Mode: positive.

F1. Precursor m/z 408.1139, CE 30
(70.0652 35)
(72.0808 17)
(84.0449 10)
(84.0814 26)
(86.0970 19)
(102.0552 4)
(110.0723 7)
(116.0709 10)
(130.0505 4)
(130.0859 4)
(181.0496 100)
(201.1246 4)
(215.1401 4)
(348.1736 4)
Ion formula C15H22NO12+; adduct and structure open. Confidence 0.94. Retention 4.6 min.
Peak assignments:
- 181.0496 = C9H9O4+

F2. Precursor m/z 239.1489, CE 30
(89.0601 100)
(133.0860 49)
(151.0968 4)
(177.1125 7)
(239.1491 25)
Ion formula C10H23O6+; adduct and structure open. Class: Organooxygen compounds. Confidence 1.00. Retention 4.6 min.
Peak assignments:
- 89.0601 = C4H9O2+
- 133.0860 = C6H13O3+
- 151.0968 = C6H15O4+ loss of C4H8O2
- 177.1125 = C8H17O4+ loss of C2H6O2
- 239.1491 = C10H23O6+ (precursor)

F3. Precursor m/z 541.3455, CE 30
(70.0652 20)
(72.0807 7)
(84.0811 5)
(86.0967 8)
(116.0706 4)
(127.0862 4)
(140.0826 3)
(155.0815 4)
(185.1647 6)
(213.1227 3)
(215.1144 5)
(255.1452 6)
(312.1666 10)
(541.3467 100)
Ion C24H45N8O6+, likely [M+H]+ of C24H44N8O6; structure open. Class: Polypeptides. Confidence 0.93. Retention 4.5 min.
Peak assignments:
- 70.0652 = C4H8N+
- 72.0807 = C4H10N+
- 84.0811 = C5H10N+
- 86.0967 = C5H12N+
- 116.0706 = C5H10NO2+
- 127.0862 = C6H11N2O+
- 140.0826 = C6H10N3O+
- 155.0815 = C7H11N2O2+
- 185.1647 = C10H21N2O+
- 213.1227 = C10H17N2O3+
- 215.1144 = C8H15N4O3+
- 255.1452 = C11H19N4O3+
- 312.1666 = C13H22N5O4+
- 541.3467 = C24H45N8O6+ (precursor)

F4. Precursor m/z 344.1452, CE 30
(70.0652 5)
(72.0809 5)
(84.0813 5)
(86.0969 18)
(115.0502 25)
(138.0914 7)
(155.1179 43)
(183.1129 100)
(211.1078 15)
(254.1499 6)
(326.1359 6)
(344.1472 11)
Ion formula C14H22N3O7+; adduct and structure open. Another ion of the same compound would help confirm this. Confidence 0.97. Retention 4.5 min.
Peak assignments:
- 70.0652 = C4H8N+
- 72.0809 = C4H10N+
- 84.0813 = C5H10N+
- 86.0969 = C5H12N+
- 115.0502 = C4H7N2O2+
- 138.0914 = C8H12NO+
- 155.1179 = C8H15N2O+
- 183.1129 = C9H15N2O2+
- 211.1078 = C10H15N2O3+
- 254.1499 = C12H20N3O3+ loss of C2H2O4
- 326.1359 = C14H20N3O6+ loss of H2O
- 344.1472 = C14H22N3O7+ (precursor)

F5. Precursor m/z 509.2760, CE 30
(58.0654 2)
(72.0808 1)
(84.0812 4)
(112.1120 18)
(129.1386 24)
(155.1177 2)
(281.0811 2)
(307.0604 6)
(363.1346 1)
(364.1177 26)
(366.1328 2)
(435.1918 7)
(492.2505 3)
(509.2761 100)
Ion C28H37N4O5+, likely [M+H]+ of C28H36N4O5; structure open. Confidence 0.98. Retention 4.6 min.
Peak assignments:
- 58.0654 = C3H8N+
- 72.0808 = C4H10N+
- 84.0812 = C5H10N+
- 112.1120 = C7H14N+
- 129.1386 = C7H17N2+
- 155.1177 = C8H15N2O+
- 281.0811 = C17H13O4+
- 307.0604 = C18H11O5+
- 363.1346 = C21H19N2O4+
- 364.1177 = C21H18NO5+
- 435.1918 = C25H27N2O5+ loss of C3H10N2
- 492.2505 = C28H34N3O5+ loss of NH3
- 509.2761 = C28H37N4O5+ (precursor)

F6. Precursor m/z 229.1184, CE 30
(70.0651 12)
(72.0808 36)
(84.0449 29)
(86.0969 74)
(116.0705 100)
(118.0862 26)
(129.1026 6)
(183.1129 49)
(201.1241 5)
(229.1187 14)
Ion formula C10H17N2O4+; adduct and structure open. Class: Carboxylic acids and derivatives. May be an in-source fragment. Confidence 1.00. Retention 4.7 min.
Peak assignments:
- 70.0651 = C4H8N+
- 72.0808 = C4H10N+
- 84.0449 = C4H6NO+
- 86.0969 = C5H12N+
- 116.0705 = C5H10NO2+
- 118.0862 = C5H12NO2+
- 129.1026 = C6H13N2O+
- 183.1129 = C9H15N2O2+ loss of CH2O2
- 201.1241 = C9H17N2O3+ loss of CO
- 229.1187 = C10H17N2O4+ (precursor)

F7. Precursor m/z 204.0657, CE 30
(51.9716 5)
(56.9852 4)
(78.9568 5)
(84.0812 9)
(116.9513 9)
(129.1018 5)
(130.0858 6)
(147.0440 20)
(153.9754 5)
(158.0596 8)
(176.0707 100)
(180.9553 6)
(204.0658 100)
Ion C11H10NO3+, likely [M+H]+ of C11H9NO3; structure open. Confidence 0.93. Retention 4.4 min.
Peak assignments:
- 147.0440 = C9H7O2+ loss of C2H3NO
- 158.0596 = C10H8NO+ loss of CH2O2
- 176.0707 = C10H10NO2+ loss of CO
- 204.0658 = C11H10NO3+ (precursor)

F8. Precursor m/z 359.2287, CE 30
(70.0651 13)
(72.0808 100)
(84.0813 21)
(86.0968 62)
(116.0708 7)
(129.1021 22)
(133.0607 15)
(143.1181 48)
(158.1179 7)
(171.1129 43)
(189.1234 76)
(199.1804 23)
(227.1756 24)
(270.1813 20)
Ion C16H31N4O5+, likely [M+H]+ of C16H30N4O5; structure open. Class: Polypeptides. Confidence 0.95. Retention 4.5 min.
Peak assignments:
- 70.0651 = C4H8N+
- 72.0808 = C4H10N+
- 84.0813 = C5H10N+
- 86.0968 = C5H12N+
- 116.0708 = C5H10NO2+
- 129.1021 = C6H13N2O+
- 133.0607 = C4H9N2O3+
- 143.1181 = C7H15N2O+
- 158.1179 = C8H16NO2+
- 171.1129 = C8H15N2O2+
- 189.1234 = C8H17N2O3+
- 199.1804 = C11H23N2O+
- 227.1756 = C12H23N2O2+
- 270.1813 = C13H24N3O3+ loss of C3H7NO2
Chance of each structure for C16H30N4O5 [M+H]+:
- CCC(C)C(N)C(=O)NCC(=O)NC(C(=O)NC(C)C(=O)O)C(C)C (in silico) 0.15
- CC(C)CC(N)C(=O)NCC(=O)NC(C(=O)NC(C)C(=O)O)C(C)C (in silico) 0.03
- something else 0.82

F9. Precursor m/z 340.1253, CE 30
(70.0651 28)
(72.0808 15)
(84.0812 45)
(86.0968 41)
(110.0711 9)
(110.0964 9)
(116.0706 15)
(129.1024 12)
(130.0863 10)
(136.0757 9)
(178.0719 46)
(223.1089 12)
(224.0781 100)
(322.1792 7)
Ion C13H18N5O6+, likely [M+H]+ of C13H17N5O6; structure open. Class: Purine nucleosides. Confidence 0.95. Retention 4.5 min.
Peak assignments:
- 70.0651 = C4H8N+
- 72.0808 = C4H10N+
- 84.0812 = C5H10N+
- 86.0968 = C5H12N+
- 110.0711 = C5H8N3+
- 110.0964 = C7H12N+
- 116.0706 = C5H10NO2+
- 129.1024 = C6H13N2O+
- 130.0863 = C6H12NO2+
- 136.0757 = C8H10NO+
- 178.0719 = C7H8N5O+
- 223.1089 = C11H15N2O3+
- 224.0781 = C8H10N5O3+
Chance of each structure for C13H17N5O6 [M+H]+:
- CC(Nc1nc2c(ncn2C2CC(O)C(CO)O2)c(=O)[nH]1)C(=O)O 0.17
- something else 0.83

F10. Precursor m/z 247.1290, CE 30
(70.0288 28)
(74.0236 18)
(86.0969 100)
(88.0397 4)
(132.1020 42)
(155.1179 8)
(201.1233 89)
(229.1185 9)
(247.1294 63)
Ion formula C10H19N2O5+; adduct and structure open. Confidence 1.00. Retention 4.7 min.
Peak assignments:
- 70.0288 = C3H4NO+
- 74.0236 = C2H4NO2+
- 86.0969 = C5H12N+
- 88.0397 = C3H6NO2+
- 132.1020 = C6H14NO2+
- 155.1179 = C8H15N2O+ loss of C2H4O4
- 201.1233 = C9H17N2O3+ loss of CH2O2
- 229.1185 = C10H17N2O4+ loss of H2O
- 247.1294 = C10H19N2O5+ (precursor)

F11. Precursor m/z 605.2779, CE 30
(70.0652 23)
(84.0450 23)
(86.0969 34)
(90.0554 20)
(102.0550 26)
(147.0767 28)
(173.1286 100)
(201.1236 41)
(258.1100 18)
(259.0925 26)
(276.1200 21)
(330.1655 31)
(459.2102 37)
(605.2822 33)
Ion C24H41N6O12+, likely [M+H]+ of C24H40N6O12; structure open. Confidence 0.99. Retention 4.7 min.
Peak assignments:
- 70.0652 = C4H8N+
- 84.0450 = C4H6NO+
- 86.0969 = C5H12N+
- 90.0554 = C3H8NO2+
- 102.0550 = C4H8NO2+
- 147.0767 = C5H11N2O3+
- 173.1286 = C8H17N2O2+
- 201.1236 = C9H17N2O3+
- 258.1100 = C12H18O6+•
- 259.0925 = C10H15N2O6+
- 276.1200 = C10H18N3O6+
- 330.1655 = C14H24N3O6+
- 605.2822 = C24H41N6O12+ (precursor)

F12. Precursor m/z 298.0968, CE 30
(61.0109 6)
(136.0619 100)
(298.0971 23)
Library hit: 5'-methylthioadenosine; C11H15N5O3S; [M+H]+; CSCC1OC(n2cnc3c(N)ncnc32)C(O)C1O. Retention 4.5 min.
Peak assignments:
- 61.0109 = C2H5S+
- 136.0619 = C5H6N5+ protonated adenine
- 298.0971 = C11H16N5O3S+ (precursor)

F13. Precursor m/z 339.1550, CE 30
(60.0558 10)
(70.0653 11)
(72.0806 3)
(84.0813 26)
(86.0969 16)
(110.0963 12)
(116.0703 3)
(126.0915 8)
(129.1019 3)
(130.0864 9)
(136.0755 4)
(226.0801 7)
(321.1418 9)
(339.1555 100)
Ion formula probably C16H23N2O6+. Another ion of the same compound would help confirm this. Confidence 0.78. Retention 4.5 min.
Peak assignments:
- 70.0653 = C4H8N+
- 72.0806 = C4H10N+
- 84.0813 = C5H10N+
- 86.0969 = C5H12N+
- 110.0963 = C7H12N+
- 116.0703 = C5H10NO2+
- 126.0915 = C7H12NO+
- 129.1019 = C6H13N2O+
- 130.0864 = C6H12NO2+
- 136.0755 = C8H10NO+
- 339.1555 = C16H23N2O6+ (precursor)

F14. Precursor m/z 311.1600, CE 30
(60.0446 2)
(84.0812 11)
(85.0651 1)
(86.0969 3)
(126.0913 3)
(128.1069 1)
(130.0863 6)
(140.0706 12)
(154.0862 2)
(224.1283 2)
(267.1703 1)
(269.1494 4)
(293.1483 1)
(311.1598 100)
Ion C15H23N2O5+, likely [M+H]+ of C15H22N2O5; structure open. Confidence 0.98. Retention 4.5 min.
Peak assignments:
- 60.0446 = C2H6NO+
- 84.0812 = C5H10N+
- 85.0651 = C5H9O+
- 86.0969 = C5H12N+
- 126.0913 = C7H12NO+
- 128.1069 = C7H14NO+
- 130.0863 = C6H12NO2+
- 140.0706 = C7H10NO2+
- 154.0862 = C8H12NO2+
- 224.1283 = C12H18NO3+ loss of C3H5NO2
- 267.1703 = C14H23N2O3+ loss of CO2
- 269.1494 = C13H21N2O4+ loss of C2H2O
- 311.1598 = C15H23N2O5+ (precursor)
Chance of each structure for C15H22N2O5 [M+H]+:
- COc1cn(CCCCC(NC(C)=O)C(=O)O)c(C)cc1=O (in silico) 0.07
- CCc1c(O)c(=O)ccn1CCCCC(NC(C)=O)C(=O)O (in silico) 0.03
- something else 0.90

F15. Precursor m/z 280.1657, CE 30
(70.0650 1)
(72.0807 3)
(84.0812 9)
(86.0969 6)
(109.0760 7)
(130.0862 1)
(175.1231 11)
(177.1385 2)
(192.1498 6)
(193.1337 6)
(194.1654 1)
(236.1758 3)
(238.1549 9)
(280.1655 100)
Ion C14H22N3O3+, likely [M+H]+ of C14H21N3O3; structure open. Confidence 0.85. Retention 4.4 min.
Peak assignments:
- 70.0650 = C4H8N+
- 72.0807 = C4H10N+
- 84.0812 = C5H10N+
- 86.0969 = C5H12N+
- 109.0760 = C6H9N2+
- 130.0862 = C6H12NO2+
- 175.1231 = C11H15N2+
- 177.1385 = C11H17N2+
- 192.1498 = C11H18N3+ loss of C3H4O3
- 193.1337 = C11H17N2O+ loss of C3H5NO2
- 194.1654 = C11H20N3+ loss of C3H2O3
- 236.1758 = C13H22N3O+ loss of CO2
- 238.1549 = C12H20N3O2+ loss of C2H2O
- 280.1655 = C14H22N3O3+ (precursor)

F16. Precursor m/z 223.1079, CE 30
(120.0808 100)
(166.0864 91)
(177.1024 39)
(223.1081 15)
[M+H]+, C11H14N2O3, NCC(=O)NC(Cc1ccccc1)C(=O)O, Glycyl-L-phenylalanine [level 2]. Compound class: Carboxylic acids and derivatives. Retention 4.7 min.
Peak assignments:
- 120.0808 = C8H10N+ phenylalanine immonium
- 166.0864 = C9H12NO2+ (piece *NC(Cc1ccccc1)C(=O)O)
- 177.1024 = C10H13N2O+ loss of CH2O2
- 223.1081 = C11H15N2O3+ (precursor)

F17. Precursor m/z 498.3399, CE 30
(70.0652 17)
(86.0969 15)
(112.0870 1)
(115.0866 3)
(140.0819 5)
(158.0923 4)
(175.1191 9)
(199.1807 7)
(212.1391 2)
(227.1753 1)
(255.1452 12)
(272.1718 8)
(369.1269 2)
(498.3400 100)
Ion C23H44N7O5+, likely [M+H]+ of C23H43N7O5; structure open. Class: Polypeptides. Confidence 0.99. Retention 4.7 min.
Peak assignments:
- 70.0652 = C4H8N+
- 86.0969 = C5H12N+
- 112.0870 = C5H10N3+
- 115.0866 = C5H11N2O+
- 140.0819 = C6H10N3O+
- 158.0923 = C6H12N3O2+
- 175.1191 = C6H15N4O2+
- 199.1807 = C11H23N2O+
- 212.1391 = C10H18N3O2+
- 227.1753 = C12H23N2O2+
- 255.1452 = C11H19N4O3+
- 272.1718 = C11H22N5O3+
- 498.3400 = C23H44N7O5+ (precursor)
Chance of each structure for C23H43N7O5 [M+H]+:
- CCC(C)C(N)C(=O)NC(C(=O)N1CCCC1C(=O)NC(CCCNC(=N)N)C(=O)O)C(C)CC (in silico) 0.06
- CCC(C)C(NC(=O)C(N)CC(C)C)C(=O)N1CCCC1C(=O)NC(CCCNC(=N)N)C(=O)O (in silico) 0.04
- CCC(C)C(N)C(=O)NC(CC(C)C)C(=O)N1CCCC1C(=O)NC(CCCNC(=N)N)C(=O)O (in silico) 0.04
- something else 0.86

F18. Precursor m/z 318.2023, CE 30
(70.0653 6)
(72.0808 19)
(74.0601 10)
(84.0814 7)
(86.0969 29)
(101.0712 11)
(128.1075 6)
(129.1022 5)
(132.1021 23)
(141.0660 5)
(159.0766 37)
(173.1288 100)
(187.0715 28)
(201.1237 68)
Ion C14H28N3O5+, likely [M+H]+ of C14H27N3O5; structure open. Class: Polypeptides. Confidence 0.97. Retention 4.6 min.
Peak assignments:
- 70.0653 = C4H8N+
- 72.0808 = C4H10N+
- 74.0601 = C3H8NO+
- 84.0814 = C5H10N+
- 86.0969 = C5H12N+
- 101.0712 = C4H9N2O+
- 128.1075 = C7H14NO+
- 129.1022 = C6H13N2O+
- 132.1021 = C6H14NO2+
- 141.0660 = C6H9N2O2+
- 159.0766 = C6H11N2O3+
- 173.1288 = C8H17N2O2+
- 187.0715 = C7H11N2O4+
- 201.1237 = C9H17N2O3+
Chance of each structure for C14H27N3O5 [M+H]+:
- Thr-Val-Val, CC(C)C(NC(=O)C(NC(=O)C(N)C(C)O)C(C)C)C(=O)O 0.15
- Ser-Leu-Val, CC(C)CC(NC(=O)C(N)CO)C(=O)NC(C(=O)O)C(C)C 0.03
- something else 0.82

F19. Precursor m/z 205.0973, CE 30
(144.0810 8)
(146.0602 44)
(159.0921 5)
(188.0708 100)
Putatively Tryptophan (C11H12N2O2, [M+H]+): NC(Cc1c[nH]c2ccccc12)C(=O)O The isomer O=C(O)CNCc1c[nH]c2ccccc12 fits about as well. Compound class: Organoheterocyclic compounds > Indoles and derivatives. Retention 4.6 min.
Peak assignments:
- 144.0810 = C10H10N+ loss of CH3NO2
- 146.0602 = C9H8NO+ loss of C2H5NO
- 159.0921 = C10H11N2+ loss of CH2O2
- 188.0708 = C11H10NO2+ loss of NH3

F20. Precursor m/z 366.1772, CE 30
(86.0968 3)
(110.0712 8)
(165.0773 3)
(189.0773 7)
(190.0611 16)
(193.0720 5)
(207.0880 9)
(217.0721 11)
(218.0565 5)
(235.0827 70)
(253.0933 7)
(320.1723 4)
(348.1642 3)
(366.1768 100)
Ion formula C16H24N5O5+; adduct and structure open. Confidence 0.95. Retention 4.7 min.
Peak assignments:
- 86.0968 = C5H12N+
- 110.0712 = C5H8N3+
- 165.0773 = C7H9N4O+
- 189.0773 = C9H9N4O+
- 190.0611 = C9H8N3O2+
- 193.0720 = C8H9N4O2+
- 207.0880 = C9H11N4O2+
- 217.0721 = C10H9N4O2+
- 218.0565 = C10H8N3O3+
- 235.0827 = C10H11N4O3+
- 253.0933 = C10H13N4O4+
- 320.1723 = C15H22N5O3+ loss of CH2O2
- 366.1768 = C16H24N5O5+ (precursor)
Chance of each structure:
- CCC(C)C(NC(=O)C(Cc1cnc[nH]1)NC(=O)C(N)CC(=O)O)C(=O)O as [M+H-H2O]+ 0.05
- C=C(NC=O)C(=O)NC(Cc1cnc[nH]1)C(=O)NC(CC(C)C)C(=O)O as [M+H]+ (in silico) 0.05
- something else 0.90

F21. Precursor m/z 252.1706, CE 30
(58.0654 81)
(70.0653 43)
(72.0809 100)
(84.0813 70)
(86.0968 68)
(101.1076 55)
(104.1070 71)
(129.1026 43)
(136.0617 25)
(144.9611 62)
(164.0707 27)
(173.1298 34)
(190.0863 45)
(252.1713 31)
Ion C13H22N3O2+, likely [M+H]+ of C13H21N3O2; structure open. Confidence 0.94. Retention 4.5 min.
Peak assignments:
- 58.0654 = C3H8N+
- 70.0653 = C4H8N+
- 72.0809 = C4H10N+
- 84.0813 = C5H10N+
- 86.0968 = C5H12N+
- 101.1076 = C5H13N2+
- 104.1070 = C5H14NO+
- 129.1026 = C6H13N2O+
- 164.0707 = C9H10NO2+ loss of C4H12N2
- 252.1713 = C13H22N3O2+ (precursor)

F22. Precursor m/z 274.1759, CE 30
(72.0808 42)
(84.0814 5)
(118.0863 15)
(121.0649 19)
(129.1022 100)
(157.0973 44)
Ion C12H24N3O4+, likely [M+H]+ of C12H23N3O4; structure open. Confidence 0.98. Retention 4.5 min.
Peak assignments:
- 72.0808 = C4H10N+
- 84.0814 = C5H10N+
- 118.0863 = C5H12NO2+
- 121.0649 = C8H9O+
- 129.1022 = C6H13N2O+
- 157.0973 = C7H13N2O2+
Chance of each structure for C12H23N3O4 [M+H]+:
- Gly-Val-Val, CC(C)C(NC(=O)C(NC(=O)CN)C(C)C)C(=O)O 0.45
- Val-Gly-Val, CC(C)C(N)C(=O)NCC(=O)NC(C(=O)O)C(C)C 0.05
- something else 0.50

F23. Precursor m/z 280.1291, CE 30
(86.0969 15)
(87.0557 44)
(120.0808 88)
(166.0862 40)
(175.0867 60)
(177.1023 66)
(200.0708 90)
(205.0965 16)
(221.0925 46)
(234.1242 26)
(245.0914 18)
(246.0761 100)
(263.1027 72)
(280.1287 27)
Level 2: asparaginyl-phenylalanine | C13H17N3O4 | [M+H]+ | NC(=O)CC(N)C(=O)NC(Cc1ccccc1)C(=O)O Stereochemistry is not determined. Retention 4.6 min.
Peak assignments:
- 86.0969 = C5H12N+
- 87.0557 = C3H7N2O+
- 120.0808 = C8H10N+ phenylalanine immonium
- 166.0862 = C9H12NO2+ (piece *NC(Cc1ccccc1)C(=O)O)
- 175.0867 = C10H11N2O+
- 177.1023 = C10H13N2O+
- 200.0708 = C12H10NO2+ loss of CH8N2O2
- 221.0925 = C11H13N2O3+ (piece *C(N)C(=O)NC(Cc1ccccc1)C(=O)O)
- 234.1242 = C12H16N3O2+ loss of CH2O2
- 245.0914 = C13H13N2O3+ loss of H2O + NH3
- 263.1027 = C13H15N2O4+ loss of NH3
- 280.1287 = C13H18N3O4+ (precursor)

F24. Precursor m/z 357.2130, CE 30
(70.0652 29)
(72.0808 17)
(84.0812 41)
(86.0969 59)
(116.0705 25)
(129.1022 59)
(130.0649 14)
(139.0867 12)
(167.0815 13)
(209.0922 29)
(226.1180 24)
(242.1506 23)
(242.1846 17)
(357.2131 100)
Ion C16H29N4O5+, likely [M+H]+ of C16H28N4O5; structure open. Class: Carboxylic acids and derivatives. Confidence 0.98. Retention 4.5 min.
Peak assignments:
- 70.0652 = C4H8N+
- 72.0808 = C4H10N+
- 84.0812 = C5H10N+
- 86.0969 = C5H12N+
- 116.0705 = C5H10NO2+
- 129.1022 = C6H13N2O+
- 130.0649 = C9H8N+
- 139.0867 = C7H11N2O+
- 167.0815 = C8H11N2O2+
- 209.0922 = C10H13N2O3+
- 226.1180 = C10H16N3O3+
- 242.1506 = C11H20N3O3+
- 357.2131 = C16H29N4O5+ (precursor)

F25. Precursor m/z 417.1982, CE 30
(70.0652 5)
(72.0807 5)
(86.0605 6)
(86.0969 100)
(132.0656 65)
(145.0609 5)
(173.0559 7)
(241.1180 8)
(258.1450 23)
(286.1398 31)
Ion C17H29N4O8+, likely [M+H]+ of C17H28N4O8; structure open. Class: Carboxylic acids and derivatives. Confidence 0.99. Retention 4.8 min.
Peak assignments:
- 70.0652 = C4H8N+
- 72.0807 = C4H10N+
- 86.0605 = C4H8NO+
- 86.0969 = C5H12N+
- 132.0656 = C5H10NO3+
- 145.0609 = C5H9N2O3+
- 173.0559 = C6H9N2O4+
- 241.1180 = C11H17N2O4+
- 258.1450 = C11H20N3O4+
- 286.1398 = C12H20N3O5+
Chance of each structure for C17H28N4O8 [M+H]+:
- CCC(C)C(NC(=O)C(CC(=O)O)NC(=O)CN)C(=O)N1CC(O)CC1C(=O)O (in silico) 0.07
- CC(C)CC(NC(=O)CNC(=O)C(N)CC(=O)O)C(=O)N1CC(O)CC1C(=O)O (in silico) 0.07
- CCC(C)C(NC(=O)CNC(=O)C(N)CC(=O)O)C(=O)N1CC(O)CC1C(=O)O (in silico) 0.04
- something else 0.82

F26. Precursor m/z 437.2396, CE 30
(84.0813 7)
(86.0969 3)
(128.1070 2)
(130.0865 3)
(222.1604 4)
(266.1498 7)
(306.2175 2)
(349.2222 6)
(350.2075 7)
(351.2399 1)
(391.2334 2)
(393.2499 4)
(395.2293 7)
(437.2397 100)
Ion formula C21H33N4O6+; adduct and structure open. Class: Carboxylic acids and derivatives. Confidence 0.95. Retention 4.8 min.
Peak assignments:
- 84.0813 = C5H10N+
- 86.0969 = C5H12N+
- 128.1070 = C7H14NO+
- 130.0865 = C6H12NO2+
- 222.1604 = C12H20N3O+
- 266.1498 = C13H20N3O3+
- 306.2175 = C17H28N3O2+
- 350.2075 = C18H28N3O4+ loss of C3H5NO2
- 351.2399 = C18H31N4O3+ loss of C3H2O3
- 391.2334 = C20H31N4O4+ loss of CH2O2
- 393.2499 = C20H33N4O4+ loss of CO2
- 395.2293 = C19H31N4O5+ loss of C2H2O
- 437.2397 = C21H33N4O6+ (precursor)

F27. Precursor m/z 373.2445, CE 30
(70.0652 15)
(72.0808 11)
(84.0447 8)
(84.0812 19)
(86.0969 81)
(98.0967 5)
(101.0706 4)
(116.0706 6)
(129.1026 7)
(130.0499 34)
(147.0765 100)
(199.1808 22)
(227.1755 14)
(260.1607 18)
Ion C17H33N4O5+, likely [M+H]+ of C17H32N4O5; structure open. Confidence 0.95. Retention 4.7 min.
Peak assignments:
- 70.0652 = C4H8N+
- 72.0808 = C4H10N+
- 84.0447 = C4H6NO+
- 84.0812 = C5H10N+
- 86.0969 = C5H12N+
- 98.0967 = C6H12N+
- 101.0706 = C4H9N2O+
- 116.0706 = C5H10NO2+
- 129.1026 = C6H13N2O+
- 130.0499 = C5H8NO3+
- 147.0765 = C5H11N2O3+
- 199.1808 = C11H23N2O+
- 227.1755 = C12H23N2O2+
- 260.1607 = C11H22N3O4+

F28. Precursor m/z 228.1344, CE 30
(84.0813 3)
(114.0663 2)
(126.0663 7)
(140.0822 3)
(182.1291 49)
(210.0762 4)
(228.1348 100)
Ion C10H18N3O3+, likely [M+H]+ of C10H17N3O3; structure open. Class: Carboxylic acids and derivatives. Confidence 0.95. Retention 4.7 min.
Peak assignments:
- 84.0813 = C5H10N+
- 114.0663 = C4H8N3O+
- 126.0663 = C5H8N3O+
- 140.0822 = C6H10N3O+ loss of C4H8O2
- 182.1291 = C9H16N3O+ loss of CH2O2
- 228.1348 = C10H18N3O3+ (precursor)

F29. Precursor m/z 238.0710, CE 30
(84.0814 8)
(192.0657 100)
Ion C11H12NO5+, likely [M+H]+ of C11H11NO5; structure open. Confidence 0.97. Retention 4.4 min.
Peak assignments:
- 192.0657 = C10H10NO3+ loss of CH2O2
Chance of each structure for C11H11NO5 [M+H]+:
- N-(carboxycarbonyl)-phenylalanine, O=C(O)C(=O)NC(Cc1ccccc1)C(=O)O 0.33
- something else 0.67

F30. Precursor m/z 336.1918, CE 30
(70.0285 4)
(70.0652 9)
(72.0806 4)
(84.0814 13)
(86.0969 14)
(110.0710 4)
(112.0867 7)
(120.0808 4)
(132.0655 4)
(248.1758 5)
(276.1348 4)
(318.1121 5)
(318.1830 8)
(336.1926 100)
No annotation. Retention 4.7 min.

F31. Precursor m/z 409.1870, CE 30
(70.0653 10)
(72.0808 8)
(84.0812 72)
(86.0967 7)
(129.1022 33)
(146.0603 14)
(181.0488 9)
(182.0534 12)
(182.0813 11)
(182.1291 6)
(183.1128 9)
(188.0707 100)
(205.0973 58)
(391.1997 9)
Ion formula C22H25N4O4+; adduct and structure open. Confidence 0.94. Retention 4.6 min.
Peak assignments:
- 70.0653 = C4H8N+
- 72.0808 = C4H10N+
- 84.0812 = C5H10N+
- 86.0967 = C5H12N+
- 129.1022 = C6H13N2O+
- 146.0603 = C9H8NO+
- 181.0488 = C9H9O4+
- 182.0813 = C9H12NO3+
- 182.1291 = C9H16N3O+
- 183.1128 = C9H15N2O2+
- 188.0707 = C11H10NO2+
- 205.0973 = C11H13N2O2+

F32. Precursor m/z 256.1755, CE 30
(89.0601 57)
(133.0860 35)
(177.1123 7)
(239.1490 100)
Best structure, with high confidence: pentaethylene glycol, OCCOCCOCCOCCOCCO (C10H22O6, [M+NH4]+). Confidence 0.91. Retention 4.6 min.
Peak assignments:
- 89.0601 = C4H9O2+ (piece *CCOCCO)
- 133.0860 = C6H13O3+ (piece *CCOCCOCCO)
- 177.1123 = C8H17O4+ (piece *CCOCCOCCOCCO)
- 239.1490 = C10H23O6+ loss of NH3
Chance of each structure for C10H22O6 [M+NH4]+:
- pentaethylene glycol, OCCOCCOCCOCCOCCO 0.91
- something else 0.09

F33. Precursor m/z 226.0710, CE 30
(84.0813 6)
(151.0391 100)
Ion formula probably C10H12NO5+. Class: Carboxylic acids and derivatives. Confidence 0.81. Retention 4.6 min.
Peak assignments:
- 151.0391 = C8H7O3+ loss of C2H5NO2

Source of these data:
Instrument: Thermo Q Exactive Orbitrap
Preparation in this study: Intestinal contents lysed in acetonitrile/methanol/ammonium bicarbonate, proteins precipitated with methanol, dried and reconstituted; RPLC positive mode on Hypersil Gold C18, Q Exactive HF Orbitrap, 30 min gradient.
Run type: pooled QC
Sample: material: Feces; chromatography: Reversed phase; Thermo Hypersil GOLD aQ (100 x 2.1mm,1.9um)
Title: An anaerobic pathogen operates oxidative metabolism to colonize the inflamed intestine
